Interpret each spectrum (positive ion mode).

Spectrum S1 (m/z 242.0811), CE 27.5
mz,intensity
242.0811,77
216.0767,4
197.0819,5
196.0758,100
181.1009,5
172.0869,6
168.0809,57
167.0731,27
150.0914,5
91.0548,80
Ion formula C14H12NO3+; adduct and structure open.
Peaks:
91.0548: C7H7+
167.0731: C12H9N+•
168.0809: C12H10N+
196.0758: C13H10NO+
242.0811: C14H12NO3+ precursor

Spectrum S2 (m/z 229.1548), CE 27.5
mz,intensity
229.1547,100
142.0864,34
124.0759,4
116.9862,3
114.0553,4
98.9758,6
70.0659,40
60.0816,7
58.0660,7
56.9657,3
Ion formula C11H21N2O3+; adduct and structure open. Class: Carboxylic acids and derivatives.
Peaks:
58.0660: C3H8N+
60.0816: C3H10N+
70.0659: C4H8N+
114.0553: C5H8NO2+
124.0759: C7H10NO+
142.0864: C7H12NO2+
229.1547: C11H21N2O3+ precursor
Possible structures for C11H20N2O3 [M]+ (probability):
Tmap, CC(C(=O)N1CCCC1C(=O)[O-])[N+](C)(C)C: 0.30
none of these: 0.70

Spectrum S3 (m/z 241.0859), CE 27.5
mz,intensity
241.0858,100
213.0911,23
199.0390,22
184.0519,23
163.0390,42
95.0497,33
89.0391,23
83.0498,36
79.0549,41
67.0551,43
Ion formula C15H13O3+; adduct and structure open.
Peaks:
67.0551: C5H7+
79.0549: C6H7+
83.0498: C5H7O+
89.0391: C7H5+
95.0497: C6H7O+
163.0390: C9H7O3+
184.0519: C12H8O2+•
199.0390: C12H7O3+
213.0911: C14H13O2+
241.0858: C15H13O3+ precursor

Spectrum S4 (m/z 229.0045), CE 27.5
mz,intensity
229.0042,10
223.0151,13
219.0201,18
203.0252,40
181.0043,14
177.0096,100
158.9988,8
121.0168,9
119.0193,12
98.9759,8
No annotation.

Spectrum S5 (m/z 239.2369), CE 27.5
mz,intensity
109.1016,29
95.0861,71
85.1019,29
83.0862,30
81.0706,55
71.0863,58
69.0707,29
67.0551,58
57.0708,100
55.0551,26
Ion formula C16H31O+; adduct and structure open. Class: Fatty Acyls.
Peaks:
55.0551: C4H7+
57.0708: C4H9+
67.0551: C5H7+
69.0707: C5H9+
71.0863: C5H11+
81.0706: C6H9+
83.0862: C6H11+
85.1019: C6H13+
95.0861: C7H11+
109.1016: C8H13+

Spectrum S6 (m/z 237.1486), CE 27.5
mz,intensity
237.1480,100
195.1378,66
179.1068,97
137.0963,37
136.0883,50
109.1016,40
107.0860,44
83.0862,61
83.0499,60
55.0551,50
Ion formula C14H21O3+; adduct and structure open.
Peaks:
55.0551: C4H7+
83.0499: C5H7O+
83.0862: C6H11+
107.0860: C8H11+
109.1016: C8H13+
136.0883: C9H12O+•
137.0963: C9H13O+
179.1068: C11H15O2+
195.1378: C12H19O2+
237.1480: C14H21O3+ precursor

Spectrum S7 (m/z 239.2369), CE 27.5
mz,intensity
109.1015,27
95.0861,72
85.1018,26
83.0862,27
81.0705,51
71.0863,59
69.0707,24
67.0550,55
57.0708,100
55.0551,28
Ion formula C16H31O+; adduct and structure open. Class: Fatty Acyls.
Peaks:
55.0551: C4H7+
57.0708: C4H9+
67.0550: C5H7+
69.0707: C5H9+
71.0863: C5H11+
81.0705: C6H9+
83.0862: C6H11+
85.1018: C6H13+
95.0861: C7H11+
109.1015: C8H13+

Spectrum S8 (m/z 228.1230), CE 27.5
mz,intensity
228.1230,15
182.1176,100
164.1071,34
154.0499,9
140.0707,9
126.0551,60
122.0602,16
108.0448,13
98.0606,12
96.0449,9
Likely formula C11H17NO4 ([M+H]+, ion C11H18NO4+). Class: Carboxylic acids and derivatives.
Peaks:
96.0449: C5H6NO+
98.0606: C5H8NO+
108.0448: C6H6NO+
122.0602: C7H8NO+
126.0551: C6H8NO2+
140.0707: C7H10NO2+
154.0499: C7H8NO3+
164.1071: C10H14NO+
182.1176: C10H16NO2+
228.1230: C11H18NO4+ precursor

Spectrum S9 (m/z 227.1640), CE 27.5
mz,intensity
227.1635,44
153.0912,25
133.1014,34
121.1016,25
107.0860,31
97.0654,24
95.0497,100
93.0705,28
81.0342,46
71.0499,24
Likely formula C13H22O3 ([M+H]+, ion C13H23O3+).
Peaks:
71.0499: C4H7O+
81.0342: C5H5O+
93.0705: C7H9+
95.0497: C6H7O+
97.0654: C6H9O+
107.0860: C8H11+
121.1016: C9H13+
133.1014: C10H13+
153.0912: C9H13O2+
227.1635: C13H23O3+ precursor

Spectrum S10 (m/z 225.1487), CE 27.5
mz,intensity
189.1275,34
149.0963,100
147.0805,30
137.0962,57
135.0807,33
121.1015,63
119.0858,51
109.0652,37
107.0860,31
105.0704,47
Ion formula C13H21O3+; adduct and structure open.
Peaks:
105.0704: C8H9+
107.0860: C8H11+
109.0652: C7H9O+
119.0858: C9H11+
121.1015: C9H13+
135.0807: C9H11O+
137.0962: C9H13O+
147.0805: C10H11O+
149.0963: C10H13O+
189.1275: C13H17O+

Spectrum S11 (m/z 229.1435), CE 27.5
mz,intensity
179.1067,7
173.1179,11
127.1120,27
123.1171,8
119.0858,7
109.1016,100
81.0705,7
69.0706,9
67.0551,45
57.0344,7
Likely formula C12H20O4 ([M+H]+, ion C12H21O4+). Class: Keto acids and derivatives.
Peaks:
57.0344: C3H5O+
67.0551: C5H7+
69.0706: C5H9+
81.0705: C6H9+
109.1016: C8H13+
119.0858: C9H11+
123.1171: C9H15+
127.1120: C8H15O+
173.1179: C9H17O3+
179.1067: C11H15O2+

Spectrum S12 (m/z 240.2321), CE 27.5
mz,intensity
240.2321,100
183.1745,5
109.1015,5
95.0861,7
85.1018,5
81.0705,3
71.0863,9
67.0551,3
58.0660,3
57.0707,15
Ion formula C15H30NO+; adduct and structure open.
Peaks:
57.0707: C4H9+
58.0660: C3H8N+
67.0551: C5H7+
71.0863: C5H11+
81.0705: C6H9+
85.1018: C6H13+
95.0861: C7H11+
109.1015: C8H13+
183.1745: C12H23O+
240.2321: C15H30NO+ precursor
Possible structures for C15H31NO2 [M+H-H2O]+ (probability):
Lauric isopropanolamide, CCCCCCCCCCCC(=O)NCC(C)O: 0.15
N-(3-hydroxypropyl)dodecanamide, CCCCCCCCCCCC(=O)NCCCO: 0.08
none of these: 0.77

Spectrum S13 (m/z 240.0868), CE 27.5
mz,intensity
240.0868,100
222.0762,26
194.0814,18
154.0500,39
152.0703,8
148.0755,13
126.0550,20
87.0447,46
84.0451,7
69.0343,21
Likely formula C11H13NO5 ([M+H]+, ion C11H14NO5+).
Peaks:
69.0343: C4H5O+
84.0451: C4H6NO+
87.0447: C4H7O2+
126.0550: C6H8NO2+
148.0755: C9H10NO+
152.0703: C8H10NO2+
154.0500: C7H8NO3+
194.0814: C10H12NO3+
222.0762: C11H12NO4+
240.0868: C11H14NO5+ precursor

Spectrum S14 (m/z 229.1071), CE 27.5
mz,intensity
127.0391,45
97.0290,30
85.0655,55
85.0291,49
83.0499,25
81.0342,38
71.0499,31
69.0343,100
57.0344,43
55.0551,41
Ion formula C11H17O5+; adduct and structure open.
Peaks:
55.0551: C4H7+
57.0344: C3H5O+
69.0343: C4H5O+
71.0499: C4H7O+
81.0342: C5H5O+
83.0499: C5H7O+
85.0291: C4H5O2+
85.0655: C5H9O+
97.0290: C5H5O2+
127.0391: C6H7O3+

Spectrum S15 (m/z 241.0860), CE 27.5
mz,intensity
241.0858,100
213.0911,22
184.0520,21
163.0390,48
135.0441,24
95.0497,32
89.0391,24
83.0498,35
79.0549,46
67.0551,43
Ion formula C15H13O3+; adduct and structure open.
Peaks:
67.0551: C5H7+
79.0549: C6H7+
83.0498: C5H7O+
89.0391: C7H5+
95.0497: C6H7O+
135.0441: C8H7O2+
163.0390: C9H7O3+
184.0520: C12H8O2+•
213.0911: C14H13O2+
241.0858: C15H13O3+ precursor

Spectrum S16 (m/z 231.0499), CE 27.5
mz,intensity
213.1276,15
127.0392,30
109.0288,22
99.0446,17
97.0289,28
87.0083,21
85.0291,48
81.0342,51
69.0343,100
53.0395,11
Ion formula C9H11O7+; adduct and structure open.
Peaks:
53.0395: C4H5+
69.0343: C4H5O+
81.0342: C5H5O+
85.0291: C4H5O2+
87.0083: C3H3O3+
97.0289: C5H5O2+
99.0446: C5H7O2+
109.0288: C6H5O2+
127.0392: C6H7O3+
Possible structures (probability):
O=C(O)CC(=O)OCC1OC(O)C(O)C(O)C1O as [M+H-2H2O]+: 0.44
O=C1CC(=O)OC2C(O)C(O)OC(CO1)C2O as [M+H-H2O]+: 0.05
none of these: 0.51

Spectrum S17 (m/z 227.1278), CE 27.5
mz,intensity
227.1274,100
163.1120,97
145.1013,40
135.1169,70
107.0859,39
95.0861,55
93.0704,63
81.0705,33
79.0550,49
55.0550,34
Likely formula C12H18O4 ([M+H]+, ion C12H19O4+).
Peaks:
55.0550: C4H7+
79.0550: C6H7+
81.0705: C6H9+
93.0704: C7H9+
95.0861: C7H11+
107.0859: C8H11+
135.1169: C10H15+
145.1013: C11H13+
163.1120: C11H15O+
227.1274: C12H19O4+ precursor

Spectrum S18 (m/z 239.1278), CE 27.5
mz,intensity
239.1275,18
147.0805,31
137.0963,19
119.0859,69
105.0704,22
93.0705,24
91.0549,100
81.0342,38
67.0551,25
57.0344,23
Ion formula C13H19O4+; adduct and structure open.
Peaks:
57.0344: C3H5O+
67.0551: C5H7+
81.0342: C5H5O+
91.0549: C7H7+
93.0705: C7H9+
105.0704: C8H9+
119.0859: C9H11+
137.0963: C9H13O+
147.0805: C10H11O+
239.1275: C13H19O4+ precursor

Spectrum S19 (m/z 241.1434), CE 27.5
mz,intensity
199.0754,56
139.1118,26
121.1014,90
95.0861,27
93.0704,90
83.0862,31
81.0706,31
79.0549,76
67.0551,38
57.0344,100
Ion formula C13H21O4+; adduct and structure open.
Peaks:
57.0344: C3H5O+
67.0551: C5H7+
79.0549: C6H7+
81.0706: C6H9+
83.0862: C6H11+
93.0704: C7H9+
95.0861: C7H11+
121.1014: C9H13+
139.1118: C9H15O+

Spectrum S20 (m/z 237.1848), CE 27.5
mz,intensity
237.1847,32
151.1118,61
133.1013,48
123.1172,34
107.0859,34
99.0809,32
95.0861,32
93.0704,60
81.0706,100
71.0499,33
Ion formula C15H25O2+; adduct and structure open.
Peaks:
71.0499: C4H7O+
81.0706: C6H9+
93.0704: C7H9+
95.0861: C7H11+
99.0809: C6H11O+
107.0859: C8H11+
123.1172: C9H15+
133.1013: C10H13+
151.1118: C10H15O+
237.1847: C15H25O2+ precursor

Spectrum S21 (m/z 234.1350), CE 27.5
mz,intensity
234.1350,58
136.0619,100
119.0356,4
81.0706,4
Ion formula C11H16N5O+; adduct and structure open. Class: Imidazopyrimidines.
Peaks:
81.0706: C6H9+
119.0356: C5H3N4+
136.0619: C5H6N5+
234.1350: C11H16N5O+ precursor

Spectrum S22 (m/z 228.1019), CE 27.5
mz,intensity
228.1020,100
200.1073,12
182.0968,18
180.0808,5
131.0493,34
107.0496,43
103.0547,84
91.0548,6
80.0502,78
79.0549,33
Likely formula C14H14NO2 ([M]+, ion C14H14NO2+). Class: Phenylpropanoic acids.
Peaks:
79.0549: C6H7+
80.0502: C5H6N+
91.0548: C7H7+
103.0547: C8H7+
107.0496: C7H7O+
131.0493: C9H7O+
180.0808: C13H10N+
182.0968: C13H12N+
200.1073: C13H14NO+
228.1020: C14H14NO2+ precursor
Possible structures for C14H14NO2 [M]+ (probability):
O=C(O)C(Cc1ccccc1)[n+]1ccccc1 (in silico): 0.15
none of these: 0.85

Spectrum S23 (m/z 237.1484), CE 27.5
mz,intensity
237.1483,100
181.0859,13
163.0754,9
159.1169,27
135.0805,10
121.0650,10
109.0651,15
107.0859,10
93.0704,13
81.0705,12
Likely formula C14H20O3 ([M+H]+, ion C14H21O3+).
Peaks:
81.0705: C6H9+
93.0704: C7H9+
107.0859: C8H11+
109.0651: C7H9O+
121.0650: C8H9O+
135.0805: C9H11O+
159.1169: C12H15+
163.0754: C10H11O2+
181.0859: C10H13O3+
237.1483: C14H21O3+ precursor

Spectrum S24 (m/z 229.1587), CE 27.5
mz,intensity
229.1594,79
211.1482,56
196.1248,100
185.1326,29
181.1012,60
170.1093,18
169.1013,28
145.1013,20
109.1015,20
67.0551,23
Ion formula C16H21O+; adduct and structure open.
Peaks:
67.0551: C5H7+
109.1015: C8H13+
145.1013: C11H13+
169.1013: C13H13+
170.1093: C13H14+•
181.1012: C14H13+
185.1326: C14H17+
196.1248: C15H16+•
211.1482: C16H19+
229.1594: C16H21O+ precursor

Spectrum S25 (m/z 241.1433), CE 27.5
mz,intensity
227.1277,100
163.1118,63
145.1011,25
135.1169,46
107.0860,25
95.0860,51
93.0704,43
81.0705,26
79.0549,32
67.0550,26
Likely formula C13H20O4 ([M+H]+, ion C13H21O4+).
Peaks:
67.0550: C5H7+
79.0549: C6H7+
81.0705: C6H9+
93.0704: C7H9+
95.0860: C7H11+
107.0860: C8H11+
135.1169: C10H15+
145.1011: C11H13+
163.1118: C11H15O+
227.1277: C12H19O4+

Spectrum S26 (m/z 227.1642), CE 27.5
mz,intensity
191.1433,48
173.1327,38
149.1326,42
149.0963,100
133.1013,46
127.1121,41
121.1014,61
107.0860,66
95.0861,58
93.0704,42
Likely formula C13H22O3 ([M+H]+, ion C13H23O3+).
Peaks:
93.0704: C7H9+
95.0861: C7H11+
107.0860: C8H11+
121.1014: C9H13+
127.1121: C8H15O+
133.1013: C10H13+
149.0963: C10H13O+
149.1326: C11H17+
173.1327: C13H17+
191.1433: C13H19O+

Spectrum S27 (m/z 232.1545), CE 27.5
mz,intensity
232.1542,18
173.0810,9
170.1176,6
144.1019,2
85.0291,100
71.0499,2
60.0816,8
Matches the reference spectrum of CAR 4:0: C11H22NO4, ion [M]+. Class: acylcarnitine. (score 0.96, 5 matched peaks).
Peaks:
60.0816: C3H10N+
71.0499: C4H7O+
85.0291: C4H5O2+
144.1019: C7H14NO2+
173.0810: C8H13O4+
232.1542: C11H22NO4+ precursor

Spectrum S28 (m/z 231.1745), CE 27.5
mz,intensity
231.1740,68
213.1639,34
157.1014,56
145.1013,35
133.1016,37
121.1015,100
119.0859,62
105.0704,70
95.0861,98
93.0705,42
Ion formula C16H23O+; adduct and structure open.
Peaks:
93.0705: C7H9+
95.0861: C7H11+
105.0704: C8H9+
119.0859: C9H11+
121.1015: C9H13+
133.1016: C10H13+
145.1013: C11H13+
157.1014: C12H13+
213.1639: C16H21+
231.1740: C16H23O+ precursor

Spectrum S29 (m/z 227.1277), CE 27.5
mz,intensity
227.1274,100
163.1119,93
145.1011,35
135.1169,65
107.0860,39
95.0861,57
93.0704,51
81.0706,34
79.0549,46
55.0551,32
Likely formula C12H18O4 ([M+H]+, ion C12H19O4+).
Peaks:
55.0551: C4H7+
79.0549: C6H7+
81.0706: C6H9+
93.0704: C7H9+
95.0861: C7H11+
107.0860: C8H11+
135.1169: C10H15+
145.1011: C11H13+
163.1119: C11H15O+
227.1274: C12H19O4+ precursor

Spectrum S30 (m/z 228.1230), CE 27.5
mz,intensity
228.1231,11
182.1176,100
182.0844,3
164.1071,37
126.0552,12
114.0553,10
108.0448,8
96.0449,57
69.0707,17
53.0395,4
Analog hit: Leucinopine | CC(C)CC(NC(CCC(=O)O)C(=O)O)C(=O)O | [M+H]+ | delta -34.0055 | -H2O2. (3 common, 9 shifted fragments) Formula C11H17NO4, [M+H]+. The formula is firmer than the structure.
Peaks:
69.0707: C5H9+
96.0449: C5H6NO+
108.0448: C6H6NO+
114.0553: C5H8NO2+
126.0552: C6H8NO2+
164.1071: C10H14NO+
182.1176: C10H16NO2+
228.1231: C11H18NO4+ precursor

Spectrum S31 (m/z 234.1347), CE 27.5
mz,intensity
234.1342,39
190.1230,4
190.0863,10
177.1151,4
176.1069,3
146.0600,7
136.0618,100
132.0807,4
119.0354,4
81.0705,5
Likely formula C11H15N5O ([M+H]+, ion C11H16N5O+). Class: Imidazopyrimidines.
Peaks:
81.0705: C6H9+
136.0618: C5H6N5+
146.0600: C9H8NO+
234.1342: C11H16N5O+ precursor
Possible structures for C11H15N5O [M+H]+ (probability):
9-(5-ethyloxolan-2-yl)purin-6-amine, CCC1CCC(n2cnc3c(N)ncnc32)O1: 0.04
9-[(2R,4S,5R)-4,5-dimethyloxolan-2-yl]purin-6-amine, CC1CC(n2cnc3c(N)ncnc32)OC1C: 0.04
9-[(5R)-3,5-dimethyloxolan-2-yl]purin-6-amine, CC1CC(C)C(n2cnc3c(N)ncnc32)O1: 0.03
none of these: 0.89

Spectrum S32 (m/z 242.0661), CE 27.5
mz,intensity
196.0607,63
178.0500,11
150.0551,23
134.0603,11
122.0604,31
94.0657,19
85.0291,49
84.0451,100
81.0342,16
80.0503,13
Ion formula C10H12NO6+; adduct and structure open. Class: Carboxylic acids and derivatives.
Peaks:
80.0503: C5H6N+
81.0342: C5H5O+
84.0451: C4H6NO+
85.0291: C4H5O2+
94.0657: C6H8N+
122.0604: C7H8NO+
134.0603: C8H8NO+
150.0551: C8H8NO2+
178.0500: C9H8NO3+
196.0607: C9H10NO4+

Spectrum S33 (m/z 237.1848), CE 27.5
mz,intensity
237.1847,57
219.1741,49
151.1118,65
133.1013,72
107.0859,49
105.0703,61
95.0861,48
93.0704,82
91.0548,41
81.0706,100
Ion formula C15H25O2+; adduct and structure open.
Peaks:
81.0706: C6H9+
91.0548: C7H7+
93.0704: C7H9+
95.0861: C7H11+
105.0703: C8H9+
107.0859: C8H11+
133.1013: C10H13+
151.1118: C10H15O+
219.1741: C15H23O+
237.1847: C15H25O2+ precursor

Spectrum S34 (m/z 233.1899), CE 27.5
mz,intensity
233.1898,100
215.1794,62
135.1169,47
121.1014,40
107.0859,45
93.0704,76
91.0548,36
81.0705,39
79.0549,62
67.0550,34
Ion formula C16H25O+; adduct and structure open.
Peaks:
67.0550: C5H7+
79.0549: C6H7+
81.0705: C6H9+
91.0548: C7H7+
93.0704: C7H9+
107.0859: C8H11+
121.1014: C9H13+
135.1169: C10H15+
215.1794: C16H23+
233.1898: C16H25O+ precursor

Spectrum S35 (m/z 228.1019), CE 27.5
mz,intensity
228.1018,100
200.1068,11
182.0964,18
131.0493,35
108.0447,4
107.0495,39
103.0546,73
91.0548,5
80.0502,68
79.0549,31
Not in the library, but it fragments like 3-phenyl-2-pyrrolylpropanoic acid (O=C(O)C(Cc1ccccc1)n1cccc1) offset by +12.0000 = +C. 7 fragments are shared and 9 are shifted. So [M+H]+ of C14H13NO2. Treat the relationship as a lead only.
Peaks:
79.0549: C6H7+
80.0502: C5H6N+
91.0548: C7H7+
103.0546: C8H7+
107.0495: C7H7O+
131.0493: C9H7O+
182.0964: C13H12N+
200.1068: C13H14NO+
228.1018: C14H14NO2+ precursor

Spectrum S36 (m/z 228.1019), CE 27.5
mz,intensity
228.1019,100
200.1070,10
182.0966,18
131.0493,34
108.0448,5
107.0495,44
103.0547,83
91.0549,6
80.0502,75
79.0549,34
Likely formula C14H14NO2 ([M]+, ion C14H14NO2+).
Peaks:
79.0549: C6H7+
80.0502: C5H6N+
91.0549: C7H7+
103.0547: C8H7+
107.0495: C7H7O+
108.0448: C6H6NO+
131.0493: C9H7O+
182.0966: C13H12N+
200.1070: C13H14NO+
228.1019: C14H14NO2+ precursor
Possible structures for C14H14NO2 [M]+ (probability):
O=C(O)C(Cc1ccccc1)[n+]1ccccc1 (in silico): 0.22
none of these: 0.78

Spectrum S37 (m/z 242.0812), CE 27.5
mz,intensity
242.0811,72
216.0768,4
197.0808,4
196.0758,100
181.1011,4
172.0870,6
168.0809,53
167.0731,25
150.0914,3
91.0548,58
Ion formula C14H12NO3+; adduct and structure open.
Peaks:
91.0548: C7H7+
167.0731: C12H9N+•
168.0809: C12H10N+
196.0758: C13H10NO+
242.0811: C14H12NO3+ precursor

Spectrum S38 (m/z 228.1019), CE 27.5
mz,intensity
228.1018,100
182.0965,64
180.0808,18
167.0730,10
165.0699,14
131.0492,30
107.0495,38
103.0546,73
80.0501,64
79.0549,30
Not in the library, but it fragments like 3-phenyl-2-pyrrolylpropanoic acid (O=C(O)C(Cc1ccccc1)n1cccc1) offset by +12.0000 = +C. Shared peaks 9, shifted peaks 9. Likely C14H13NO2, observed as [M+H]+. Treat the relationship as a lead only.
Peaks:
79.0549: C6H7+
80.0501: C5H6N+
103.0546: C8H7+
107.0495: C7H7O+
131.0492: C9H7O+
165.0699: C13H9+
167.0730: C12H9N+•
180.0808: C13H10N+
182.0965: C13H12N+
228.1018: C14H14NO2+ precursor

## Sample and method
Source given for the study: Lygodium japonicum
Acquired on: Q Exactive
Study: Reference metabolome of Lygodium japonicum, several tissues, redundant spectra removed
